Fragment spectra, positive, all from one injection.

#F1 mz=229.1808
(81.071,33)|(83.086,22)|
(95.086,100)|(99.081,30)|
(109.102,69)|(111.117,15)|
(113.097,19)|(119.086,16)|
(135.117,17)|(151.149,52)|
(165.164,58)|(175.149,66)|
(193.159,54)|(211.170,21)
Ion formula C13H25O3+; adduct and structure open. Retention time: 5.5 min.
Annotated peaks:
- 81.071: C6H9+
- 83.086: C6H11+
- 95.086: C7H11+
- 99.081: C6H11O+
- 109.102: C8H13+
- 111.117: C8H15+
- 113.097: C7H13O+
- 119.086: C9H11+
- 135.117: C10H15+ (C3H10O3 lost)
- 151.149: C11H19+ (C2H6O3 lost)
- 165.164: C12H21+ (CH2O2 + H2O lost)
- 175.149: C13H19+ (3 H2O lost)
- 193.159: C13H21O+ (2 H2O lost)
- 211.170: C13H23O2+ (H2O lost)

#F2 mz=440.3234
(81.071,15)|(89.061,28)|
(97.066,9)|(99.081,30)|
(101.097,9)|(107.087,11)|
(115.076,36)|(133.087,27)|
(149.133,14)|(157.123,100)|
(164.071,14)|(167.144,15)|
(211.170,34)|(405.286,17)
Ion C21H46NO8+, likely [M+NH4]+ of C21H42O8; structure open. Retention time: 5.4 min.
Possible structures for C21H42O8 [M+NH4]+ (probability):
- C=CCOCC(C)OCC(C)OCC(C)OCC(C)OCCOCCOCCO (in silico) 0.20
- other 0.80
Annotated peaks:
- 81.071: C6H9+
- 89.061: C4H9O2+
- 97.066: C6H9O+
- 99.081: C6H11O+
- 101.097: C6H13O+
- 107.087: C8H11+
- 115.076: C6H11O2+
- 133.087: C6H13O3+
- 149.133: C11H17+
- 157.123: C9H17O2+
- 164.071: C9H10NO2+
- 167.144: C11H19O+
- 211.170: C13H23O2+
- 405.286: C21H41O7+ (H2O + NH3 lost)

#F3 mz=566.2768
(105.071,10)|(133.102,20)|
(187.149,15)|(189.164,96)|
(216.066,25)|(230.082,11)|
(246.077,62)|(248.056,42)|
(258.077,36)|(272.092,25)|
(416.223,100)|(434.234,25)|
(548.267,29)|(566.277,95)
Ion formula C32H40NO8+; adduct and structure open. Retention time: 5.4 min.
Annotated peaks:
- 105.071: C8H9+
- 133.102: C10H13+
- 187.149: C14H19+
- 189.164: C14H21+
- 216.066: C12H10NO3+
- 230.082: C13H12NO3+
- 246.077: C13H12NO4+
- 248.056: C12H10NO5+
- 258.077: C14H12NO4+
- 272.092: C15H14NO4+
- 416.223: C27H30NO3+
- 434.234: C27H32NO4+
- 548.267: C32H38NO7+ (H2O lost)
- 566.277: precursor

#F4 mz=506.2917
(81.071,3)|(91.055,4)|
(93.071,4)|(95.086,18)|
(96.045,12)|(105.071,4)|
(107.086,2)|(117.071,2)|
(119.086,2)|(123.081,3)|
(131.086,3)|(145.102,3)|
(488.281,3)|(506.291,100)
Precursor ion composition C31H40NO5+; no structure assigned. Retention time: 5.5 min.
Annotated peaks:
- 81.071: C6H9+
- 91.055: C7H7+
- 93.071: C7H9+
- 95.086: C7H11+
- 96.045: C5H6NO+
- 105.071: C8H9+
- 107.086: C8H11+
- 117.071: C9H9+
- 119.086: C9H11+
- 123.081: C8H11O+
- 131.086: C10H11+
- 145.102: C11H13+
- 488.281: C31H38NO4+ (H2O lost)
- 506.291: precursor

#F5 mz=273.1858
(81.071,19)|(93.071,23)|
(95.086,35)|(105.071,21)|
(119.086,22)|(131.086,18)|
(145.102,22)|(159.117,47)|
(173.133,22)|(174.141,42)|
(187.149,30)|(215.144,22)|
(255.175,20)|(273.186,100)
Ion formula C18H25O2+; adduct and structure open. Retention time: 5.5 min.
Annotated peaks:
- 81.071: C6H9+
- 93.071: C7H9+
- 95.086: C7H11+
- 105.071: C8H9+
- 119.086: C9H11+
- 131.086: C10H11+
- 145.102: C11H13+
- 159.117: C12H15+
- 173.133: C13H17+
- 174.141: C13H18+•
- 187.149: C14H19+ (C4H6O2 lost)
- 215.144: C15H19O+ (C3H6O lost)
- 255.175: C18H23O+ (H2O lost)
- 273.186: precursor

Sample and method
Source: Epicoccum nigrum
Mass spectrometer: Q Exactive
Preparation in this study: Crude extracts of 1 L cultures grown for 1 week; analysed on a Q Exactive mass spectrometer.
Time: 1 week
Setting: dark
Material: crude extract of culture
Strain: cf0051
Project: Florida Citrus Strains crude extracts - 02212020
Accession: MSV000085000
